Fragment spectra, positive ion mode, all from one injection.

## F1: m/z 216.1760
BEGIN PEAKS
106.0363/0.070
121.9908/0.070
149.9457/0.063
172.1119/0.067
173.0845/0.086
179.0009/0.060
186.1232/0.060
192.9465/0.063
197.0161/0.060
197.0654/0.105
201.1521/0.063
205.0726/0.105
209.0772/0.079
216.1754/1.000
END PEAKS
No confident match or formula. tR 207 s.

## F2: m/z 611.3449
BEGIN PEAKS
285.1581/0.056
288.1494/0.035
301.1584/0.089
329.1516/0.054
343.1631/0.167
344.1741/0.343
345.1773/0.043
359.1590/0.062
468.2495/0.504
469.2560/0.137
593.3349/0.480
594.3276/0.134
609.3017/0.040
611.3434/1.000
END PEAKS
C33H47N4O7+; most likely C33H46N4O7 as [M+H]+. No structure assigned. tR 208 s.
Peak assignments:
  288.1494 C19H18N3+
  301.1584 C22H21O+
  344.1741 C22H22N3O+
  468.2495 C26H34N3O5+
  469.2560 C28H37O6+
  593.3349 C33H45N4O6+
  611.3434 C33H47N4O7+ precursor

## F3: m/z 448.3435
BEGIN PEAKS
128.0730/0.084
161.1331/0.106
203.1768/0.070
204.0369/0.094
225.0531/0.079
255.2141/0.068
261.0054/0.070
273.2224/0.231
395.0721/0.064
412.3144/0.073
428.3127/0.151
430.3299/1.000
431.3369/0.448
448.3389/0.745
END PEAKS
The ion is C27H46NO4+. tR 210 s.
Peak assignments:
  161.1331 C12H17+
  273.2224 C19H29O+
  430.3299 C27H44NO3+
  448.3389 C27H46NO4+ precursor

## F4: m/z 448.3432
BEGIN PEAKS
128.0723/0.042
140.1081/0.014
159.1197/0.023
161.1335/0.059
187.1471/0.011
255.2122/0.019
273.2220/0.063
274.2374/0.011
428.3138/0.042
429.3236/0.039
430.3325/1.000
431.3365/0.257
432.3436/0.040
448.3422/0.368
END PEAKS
The ion is C27H46NO4+. tR 211 s.
Peak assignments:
  161.1335 C12H17+
  273.2220 C19H29O+
  430.3325 C27H44NO3+
  448.3422 C27H46NO4+ precursor

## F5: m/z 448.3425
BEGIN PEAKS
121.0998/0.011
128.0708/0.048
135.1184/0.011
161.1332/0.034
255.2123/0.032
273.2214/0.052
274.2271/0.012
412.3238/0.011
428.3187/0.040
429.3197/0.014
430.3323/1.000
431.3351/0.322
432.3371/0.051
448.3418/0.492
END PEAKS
The ion is C27H46NO4+. Likely class: Steroids and steroid derivatives. tR 212 s.
Peak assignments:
  128.0708 C6H10NO2+
  273.2214 C19H29O+
  430.3323 C27H44NO3+
  448.3418 C27H46NO4+ precursor

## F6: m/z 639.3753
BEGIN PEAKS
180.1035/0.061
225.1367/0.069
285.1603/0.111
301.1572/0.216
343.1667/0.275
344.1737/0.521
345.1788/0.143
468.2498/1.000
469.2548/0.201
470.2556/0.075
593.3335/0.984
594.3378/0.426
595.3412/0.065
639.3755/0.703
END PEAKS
C35H51N4O7+; most likely C35H50N4O7 as [M+H]+. No structure assigned. Likely class: Tetrapyrroles and derivatives. tR 224 s.
Peak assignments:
  285.1603 C17H21N2O2+
  468.2498 C26H34N3O5+
  593.3335 C33H45N4O6+
  639.3755 C35H51N4O7+ precursor

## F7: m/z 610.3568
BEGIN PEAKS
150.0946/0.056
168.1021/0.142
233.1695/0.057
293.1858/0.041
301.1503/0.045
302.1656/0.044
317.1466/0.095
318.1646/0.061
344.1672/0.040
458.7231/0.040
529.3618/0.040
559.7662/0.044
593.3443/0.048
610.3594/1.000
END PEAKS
No confident match or formula. tR 224 s.

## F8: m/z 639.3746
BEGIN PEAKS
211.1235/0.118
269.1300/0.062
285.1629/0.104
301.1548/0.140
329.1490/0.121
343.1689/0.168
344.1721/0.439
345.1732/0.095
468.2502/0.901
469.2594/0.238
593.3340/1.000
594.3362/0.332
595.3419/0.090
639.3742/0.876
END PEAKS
C35H51N4O7+; most likely C35H50N4O7 as [M+H]+. No structure assigned. Likely class: Tetrapyrroles and derivatives. tR 224 s.
Peak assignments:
  211.1235 C14H15N2+
  269.1300 C16H17N2O2+
  285.1629 C22H21+
  301.1548 C17H21N2O3+
  329.1490 C18H21N2O4+
  343.1689 C24H23O2+
  344.1721 C16H26NO7+
  468.2502 C26H34N3O5+
  469.2594 C28H37O6+
  593.3340 C33H45N4O6+
  639.3742 C35H51N4O7+ precursor

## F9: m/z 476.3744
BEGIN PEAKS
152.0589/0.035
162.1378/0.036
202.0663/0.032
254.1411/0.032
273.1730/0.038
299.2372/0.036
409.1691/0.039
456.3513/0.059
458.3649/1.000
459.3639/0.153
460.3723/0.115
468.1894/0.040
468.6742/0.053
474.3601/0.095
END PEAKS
The ion is C29H50NO4+. tR 228 s.
Peak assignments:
  458.3649 C29H48NO3+

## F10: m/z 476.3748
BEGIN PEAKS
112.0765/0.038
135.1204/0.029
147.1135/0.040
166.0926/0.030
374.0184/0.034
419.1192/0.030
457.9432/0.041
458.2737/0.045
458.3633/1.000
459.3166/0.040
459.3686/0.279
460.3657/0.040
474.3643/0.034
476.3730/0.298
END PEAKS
The ion is C29H50NO4+. tR 230 s.
Peak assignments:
  458.3633 C29H48NO3+
  476.3730 C29H50NO4+ precursor

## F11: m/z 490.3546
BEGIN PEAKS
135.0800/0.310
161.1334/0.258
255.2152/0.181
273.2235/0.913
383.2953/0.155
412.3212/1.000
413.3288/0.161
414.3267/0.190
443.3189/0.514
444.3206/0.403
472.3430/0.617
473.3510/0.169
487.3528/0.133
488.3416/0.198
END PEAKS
C29H48NO5+; most likely C29H47NO5 as [M+H]+. No structure assigned. tR 233 s.
Peak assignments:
  135.0800 C9H11O+
  161.1334 C12H17+
  273.2235 C19H29O+
  383.2953 C26H39O2+
  412.3212 C27H42NO2+
  443.3189 C28H43O4+
  472.3430 C29H46NO4+

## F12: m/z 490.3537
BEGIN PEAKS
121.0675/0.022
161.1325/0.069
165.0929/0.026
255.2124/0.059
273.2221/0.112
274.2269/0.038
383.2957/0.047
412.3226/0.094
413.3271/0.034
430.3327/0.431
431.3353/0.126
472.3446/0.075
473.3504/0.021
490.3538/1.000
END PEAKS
C29H48NO5+; most likely C29H47NO5 as [M+H]+. No structure assigned. tR 243 s.
Ranked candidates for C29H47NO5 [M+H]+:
  CC(=O)OC1CC(CO)CNC12OC1CC3C4CCC5CC(O)CCC5(C)C4CCC3(C)C1C2C (in silico) (15%)
  CC(=O)OC1CCC2(C)C(CCC3C2CCC2(C)C3CC3OC4(NCC(CO)CC4O)C(C)C32)C1 (in silico) (3%)
  not listed (82%)
Peak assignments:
  161.1325 C12H17+
  255.2124 C19H27+
  273.2221 C19H29O+
  383.2957 C26H39O2+
  412.3226 C27H42NO2+
  430.3327 C27H44NO3+
  472.3446 C29H46NO4+
  490.3538 C29H48NO5+ precursor

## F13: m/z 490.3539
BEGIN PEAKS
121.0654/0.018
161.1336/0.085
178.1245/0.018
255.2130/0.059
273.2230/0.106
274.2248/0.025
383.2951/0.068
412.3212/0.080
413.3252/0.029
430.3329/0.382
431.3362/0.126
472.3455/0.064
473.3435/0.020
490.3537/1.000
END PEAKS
C29H48NO5+; most likely C29H47NO5 as [M+H]+. No structure assigned. Likely class: Steroids and steroid derivatives. tR 244 s.
Ranked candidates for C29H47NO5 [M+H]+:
  CC(=O)OC1CC(CO)CNC12OC1CC3C4CCC5CC(O)CCC5(C)C4CCC3(C)C1C2C (in silico) (15%)
  CC(=O)OC1CCC2(C)C(CCC3C2CCC2(C)C3CC3OC4(NCC(CO)CC4O)C(C)C32)C1 (in silico) (3%)
  not listed (82%)
Peak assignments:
  121.0654 C8H9O+
  161.1336 C12H17+
  273.2230 C19H29O+
  383.2951 C26H39O2+
  412.3212 C27H42NO2+
  430.3329 C27H44NO3+
  472.3455 C29H46NO4+
  490.3537 C29H48NO5+ precursor

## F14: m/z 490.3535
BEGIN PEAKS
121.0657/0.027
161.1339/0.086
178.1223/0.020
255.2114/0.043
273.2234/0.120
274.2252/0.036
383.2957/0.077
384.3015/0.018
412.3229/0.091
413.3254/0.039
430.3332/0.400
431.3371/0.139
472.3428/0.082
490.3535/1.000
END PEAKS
C29H48NO5+; most likely C29H47NO5 as [M+H]+. No structure assigned. tR 245 s.
Ranked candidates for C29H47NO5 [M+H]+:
  CC(=O)OC1CC(CO)CNC12OC1CC3C4CCC5CC(O)CCC5(C)C4CCC3(C)C1C2C (in silico) (15%)
  CC(=O)OC1CCC2(C)C(CCC3C2CCC2(C)C3CC3OC4(NCC(CO)CC4O)C(C)C32)C1 (in silico) (3%)
  not listed (82%)
Peak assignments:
  121.0657 C8H9O+
  178.1223 C11H16NO+
  255.2114 C19H27+
  273.2234 C19H29O+
  383.2957 C26H39O2+
  412.3229 C27H42NO2+
  430.3332 C27H44NO3+
  472.3428 C29H46NO4+
  490.3535 C29H48NO5+ precursor

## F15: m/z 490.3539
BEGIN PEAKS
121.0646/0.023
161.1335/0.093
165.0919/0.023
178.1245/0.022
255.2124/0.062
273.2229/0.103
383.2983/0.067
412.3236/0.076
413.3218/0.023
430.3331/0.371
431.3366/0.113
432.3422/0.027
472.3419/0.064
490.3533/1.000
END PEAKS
C29H48NO5+; most likely C29H47NO5 as [M+H]+. No structure assigned. tR 246 s.
Ranked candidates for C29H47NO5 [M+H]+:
  CC(=O)OC1CC(CO)CNC12OC1CC3C4CCC5CC(O)CCC5(C)C4CCC3(C)C1C2C (in silico) (15%)
  CC(=O)OC1CCC2(C)C(CCC3C2CCC2(C)C3CC3OC4(NCC(CO)CC4O)C(C)C32)C1 (in silico) (3%)
  not listed (82%)
Peak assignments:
  121.0646 C8H9O+
  161.1335 C12H17+
  165.0919 C10H13O2+
  255.2124 C19H27+
  273.2229 C19H29O+
  412.3236 C27H42NO2+
  430.3331 C27H44NO3+
  472.3419 C29H46NO4+
  490.3533 C29H48NO5+ precursor

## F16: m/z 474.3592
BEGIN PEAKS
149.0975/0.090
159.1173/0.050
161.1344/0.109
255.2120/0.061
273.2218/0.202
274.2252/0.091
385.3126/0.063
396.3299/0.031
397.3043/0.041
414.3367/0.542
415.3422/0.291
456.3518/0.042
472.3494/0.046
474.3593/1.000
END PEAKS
The ion is C29H48NO4+. Likely class: Steroids and steroid derivatives. tR 263 s.
Peak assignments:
  149.0975 C10H13O+
  159.1173 C12H15+
  255.2120 C19H27+
  273.2218 C19H29O+
  385.3126 C26H41O2+
  414.3367 C27H44NO2+
  474.3593 C29H48NO4+ precursor

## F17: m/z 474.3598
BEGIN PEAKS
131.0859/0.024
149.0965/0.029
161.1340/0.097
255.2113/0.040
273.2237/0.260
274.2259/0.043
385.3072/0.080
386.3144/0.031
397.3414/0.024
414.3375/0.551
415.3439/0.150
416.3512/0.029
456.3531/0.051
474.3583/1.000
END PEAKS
The ion is C29H48NO4+. Likely class: Steroids and steroid derivatives. tR 264 s.
Peak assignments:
  131.0859 C10H11+
  149.0965 C10H13O+
  255.2113 C19H27+
  414.3375 C27H44NO2+
  416.3512 C27H46NO2+
  474.3583 C29H48NO4+ precursor

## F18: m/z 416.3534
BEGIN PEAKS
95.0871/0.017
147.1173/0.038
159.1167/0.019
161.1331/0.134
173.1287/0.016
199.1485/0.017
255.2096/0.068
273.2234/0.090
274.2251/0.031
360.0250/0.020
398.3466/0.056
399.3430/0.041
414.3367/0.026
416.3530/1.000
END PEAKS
The ion is C27H46NO2+. Likely class: Steroids and steroid derivatives. tR 264 s.
Peak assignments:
  147.1173 C11H15+
  159.1167 C12H15+
  161.1331 C12H17+
  199.1485 C15H19+
  255.2096 C19H27+
  273.2234 C19H29O+
  416.3530 C27H46NO2+ precursor

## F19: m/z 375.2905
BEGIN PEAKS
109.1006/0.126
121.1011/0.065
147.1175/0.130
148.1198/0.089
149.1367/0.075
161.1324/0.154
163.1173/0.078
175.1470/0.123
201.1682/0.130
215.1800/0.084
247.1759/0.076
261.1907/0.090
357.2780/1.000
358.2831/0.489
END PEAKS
The ion is C24H39O3+. Likely class: Steroids and steroid derivatives. tR 293 s.
Peak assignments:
  109.1006 C8H13+
  121.1011 C9H13+
  147.1175 C11H15+
  161.1324 C12H17+
  175.1470 C13H19+
  215.1800 C16H23+
  357.2780 C24H37O2+

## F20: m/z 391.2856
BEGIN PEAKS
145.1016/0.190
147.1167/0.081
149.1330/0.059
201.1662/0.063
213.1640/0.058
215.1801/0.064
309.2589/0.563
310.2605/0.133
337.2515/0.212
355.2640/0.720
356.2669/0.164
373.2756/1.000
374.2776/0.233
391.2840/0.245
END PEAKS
Tentative: 12-Ketolithocholic acid (C24H38O4, [M+H]+), CC(CCC(=O)O)C1CCC2C3CCC4CC(O)CCC4(C)C3CC(=O)C12C, or a close isomer. tR 297 s.
Peak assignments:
  145.1016 C11H13+
  149.1330 C11H17+
  213.1640 C16H21+
  215.1801 C16H23+
  309.2589 C23H33+
  337.2515 C24H33O+
  355.2640 C24H35O2+
  373.2756 C24H37O3+
  391.2840 C24H39O4+ precursor

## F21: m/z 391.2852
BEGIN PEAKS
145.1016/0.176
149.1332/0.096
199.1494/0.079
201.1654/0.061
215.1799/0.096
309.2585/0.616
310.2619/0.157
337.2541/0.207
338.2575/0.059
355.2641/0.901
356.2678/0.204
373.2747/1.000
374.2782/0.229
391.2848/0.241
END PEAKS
Neutral formula C24H38O4 ([M+H]+); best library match 12-Ketolithocholic acid, SMILES CC(CCC(=O)O)C1CCC2C3CCC4CC(O)CCC4(C)C3CC(=O)C12C. No standard was run, so an isomer is possible. tR 298 s.
Peak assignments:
  145.1016 C11H13+
  149.1332 C11H17+
  199.1494 C15H19+
  201.1654 C15H21+
  215.1799 C16H23+
  309.2585 C23H33+
  337.2541 C24H33O+
  355.2641 C24H35O2+
  373.2747 C24H37O3+
  391.2848 C24H39O4+ precursor

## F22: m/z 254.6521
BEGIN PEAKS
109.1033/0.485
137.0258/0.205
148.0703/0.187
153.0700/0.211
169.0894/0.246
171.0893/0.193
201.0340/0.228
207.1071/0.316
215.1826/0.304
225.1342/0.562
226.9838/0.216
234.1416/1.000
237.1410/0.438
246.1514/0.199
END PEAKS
Unknown. tR 315 s.

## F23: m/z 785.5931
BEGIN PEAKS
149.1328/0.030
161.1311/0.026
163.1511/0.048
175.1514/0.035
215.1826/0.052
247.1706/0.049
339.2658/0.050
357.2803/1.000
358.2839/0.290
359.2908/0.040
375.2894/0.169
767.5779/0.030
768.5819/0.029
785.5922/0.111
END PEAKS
The ion is C48H81O8+. tR 315 s.
Ranked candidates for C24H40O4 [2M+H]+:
  ChenoDeoxyCholic acid, CC(CCC(=O)O)C1CCC2C3C(O)CC4CC(O)CCC4(C)C3CCC12C (30%)
  Hyodeoxycholic acid, CC(CCC(=O)O)C1CCC2C3CC(O)C4CC(O)CCC4(C)C3CCC12C (6%)
  not listed (64%)
Peak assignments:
  247.1706 C16H23O2+
  339.2658 C24H35O+
  357.2803 C24H37O2+
  375.2894 C24H39O3+
  785.5922 C48H81O8+ precursor

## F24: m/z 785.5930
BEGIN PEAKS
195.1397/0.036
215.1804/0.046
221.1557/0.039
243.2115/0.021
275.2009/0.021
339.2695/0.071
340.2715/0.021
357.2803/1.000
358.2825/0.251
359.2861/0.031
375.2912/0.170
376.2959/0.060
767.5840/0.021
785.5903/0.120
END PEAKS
The ion is C48H81O8+. tR 316 s.
Ranked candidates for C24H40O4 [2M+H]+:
  ChenoDeoxyCholic acid, CC(CCC(=O)O)C1CCC2C3C(O)CC4CC(O)CCC4(C)C3CCC12C (30%)
  Hyodeoxycholic acid, CC(CCC(=O)O)C1CCC2C3CC(O)C4CC(O)CCC4(C)C3CCC12C (6%)
  not listed (64%)
Peak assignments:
  215.1804 C16H23+
  339.2695 C24H35O+
  357.2803 C24H37O2+
  375.2912 C24H39O3+
  785.5903 C48H81O8+ precursor

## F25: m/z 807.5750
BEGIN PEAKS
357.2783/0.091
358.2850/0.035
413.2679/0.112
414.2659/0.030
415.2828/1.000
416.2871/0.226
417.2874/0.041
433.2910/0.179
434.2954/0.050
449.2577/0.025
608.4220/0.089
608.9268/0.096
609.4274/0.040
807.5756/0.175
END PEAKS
The ion is C48H80NaO8+. tR 316 s.

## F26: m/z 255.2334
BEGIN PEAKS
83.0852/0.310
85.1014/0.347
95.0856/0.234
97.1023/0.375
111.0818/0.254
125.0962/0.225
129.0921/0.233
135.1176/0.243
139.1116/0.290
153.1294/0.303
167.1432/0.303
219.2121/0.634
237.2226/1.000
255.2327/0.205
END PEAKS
The ion is C16H31O2+. tR 334 s.
Peak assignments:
  83.0852 C6H11+
  85.1014 C6H13+
  95.0856 C7H11+
  97.1023 C7H13+
  111.0818 C7H11O+
  125.0962 C8H13O+
  129.0921 C7H13O2+
  135.1176 C10H15+
  139.1116 C9H15O+
  167.1432 C11H19O+
  219.2121 C16H27+
  237.2226 C16H29O+
  255.2327 C16H31O2+ precursor

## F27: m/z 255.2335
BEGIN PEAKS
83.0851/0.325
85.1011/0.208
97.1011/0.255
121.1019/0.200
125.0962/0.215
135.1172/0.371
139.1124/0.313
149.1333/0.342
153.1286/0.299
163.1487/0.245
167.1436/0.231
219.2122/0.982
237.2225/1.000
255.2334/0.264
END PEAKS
The ion is C16H31O2+. tR 338 s.
Peak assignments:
  83.0851 C6H11+
  85.1011 C6H13+
  97.1011 C7H13+
  121.1019 C9H13+
  125.0962 C8H13O+
  135.1172 C10H15+
  139.1124 C9H15O+
  153.1286 C10H17O+
  167.1436 C11H19O+
  219.2122 C16H27+
  237.2225 C16H29O+
  255.2334 C16H31O2+ precursor

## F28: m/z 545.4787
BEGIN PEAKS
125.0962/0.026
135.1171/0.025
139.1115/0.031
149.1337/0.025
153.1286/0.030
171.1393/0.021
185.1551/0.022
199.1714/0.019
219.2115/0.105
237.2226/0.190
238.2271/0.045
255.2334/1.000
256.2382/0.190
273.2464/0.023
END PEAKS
The ion is C32H65O6+. tR 338 s.
Peak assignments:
  219.2115 C16H27+
  237.2226 C16H29O+
  255.2334 C16H31O2+

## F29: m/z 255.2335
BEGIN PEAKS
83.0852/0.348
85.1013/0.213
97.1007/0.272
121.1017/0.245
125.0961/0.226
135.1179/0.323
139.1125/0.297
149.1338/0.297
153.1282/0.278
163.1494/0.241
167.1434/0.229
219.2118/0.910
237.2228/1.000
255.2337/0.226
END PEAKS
The ion is C16H31O2+. tR 339 s.
Peak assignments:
  83.0852 C6H11+
  85.1013 C6H13+
  97.1007 C7H13+
  121.1017 C9H13+
  125.0961 C8H13O+
  135.1179 C10H15+
  139.1125 C9H15O+
  153.1282 C10H17O+
  167.1434 C11H19O+
  219.2118 C16H27+
  237.2228 C16H29O+
  255.2337 C16H31O2+ precursor

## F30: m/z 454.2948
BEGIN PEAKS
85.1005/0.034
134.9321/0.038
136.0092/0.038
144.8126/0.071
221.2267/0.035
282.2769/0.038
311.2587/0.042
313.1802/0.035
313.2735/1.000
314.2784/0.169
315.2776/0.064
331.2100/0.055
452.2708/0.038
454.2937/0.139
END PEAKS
Fragments are those of a lysophosphatidylethanolamine. Mass fits LPE 16:0, C21H44NO7P, as [M+H]+. The spectrum gives chain length, not branching or attachment site. tR 343 s.
Peak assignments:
  311.2587 C19H35O3+
  313.2735 C19H37O3+
  454.2937 C21H45NO7P+ precursor

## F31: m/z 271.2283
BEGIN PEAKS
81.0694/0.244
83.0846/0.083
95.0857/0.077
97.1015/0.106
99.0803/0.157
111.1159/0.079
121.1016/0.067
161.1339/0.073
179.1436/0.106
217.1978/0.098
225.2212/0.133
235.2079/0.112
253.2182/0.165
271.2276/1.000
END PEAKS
Level 3: related to FA 18:2;O, with -C2H2 (-26.0157 Da). That gives C16H30O3 ([M+H]+). The link is tentative. tR 344 s.
Peak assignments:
  81.0694 C6H9+
  83.0846 C6H11+
  95.0857 C7H11+
  97.1015 C7H13+
  99.0803 C6H11O+
  111.1159 C8H15+
  121.1016 C9H13+
  225.2212 C15H29O+
  253.2182 C16H29O2+
  271.2276 C16H31O3+ precursor

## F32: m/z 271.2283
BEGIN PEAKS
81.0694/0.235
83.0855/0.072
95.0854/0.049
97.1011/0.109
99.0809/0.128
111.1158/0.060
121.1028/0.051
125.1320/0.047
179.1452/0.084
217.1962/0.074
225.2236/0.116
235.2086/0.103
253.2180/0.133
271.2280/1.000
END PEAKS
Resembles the [M+H]+ spectrum of FA 18:2;O (m/z 297.2424); the precursor differs by -C2H2. That gives C16H30O3 ([M+H]+). Treat the relationship as a lead only. tR 345 s.
Peak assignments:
  81.0694 C6H9+
  83.0855 C6H11+
  95.0854 C7H11+
  97.1011 C7H13+
  99.0809 C6H11O+
  111.1158 C8H15+
  125.1320 C9H17+
  217.1962 C16H25+
  253.2180 C16H29O2+
  271.2280 C16H31O3+ precursor

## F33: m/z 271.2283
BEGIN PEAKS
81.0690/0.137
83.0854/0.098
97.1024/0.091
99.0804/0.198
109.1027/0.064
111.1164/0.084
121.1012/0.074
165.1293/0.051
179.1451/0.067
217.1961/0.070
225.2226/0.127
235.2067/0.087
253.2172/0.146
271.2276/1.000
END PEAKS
Level 3: related to FA 18:2;O, with -C2H2 (-26.0157 Da). That gives C16H30O3 ([M+H]+). The link is tentative. tR 346 s.
Peak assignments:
  81.0690 C6H9+
  83.0854 C6H11+
  97.1024 C7H13+
  99.0804 C6H11O+
  111.1164 C8H15+
  121.1012 C9H13+
  217.1961 C16H25+
  225.2226 C15H29O+
  235.2067 C16H27O+
  253.2172 C16H29O2+
  271.2276 C16H31O3+ precursor

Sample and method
Species: Homo sapiens
MS platform: impact
Study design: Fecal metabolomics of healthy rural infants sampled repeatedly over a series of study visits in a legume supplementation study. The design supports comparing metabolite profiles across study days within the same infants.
Time: day 18
Clinical group: healthy
Extract: ethanol-water (9:1)
Material: feces
Method: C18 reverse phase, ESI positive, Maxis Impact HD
Title: Malawi Legume Study
Accession: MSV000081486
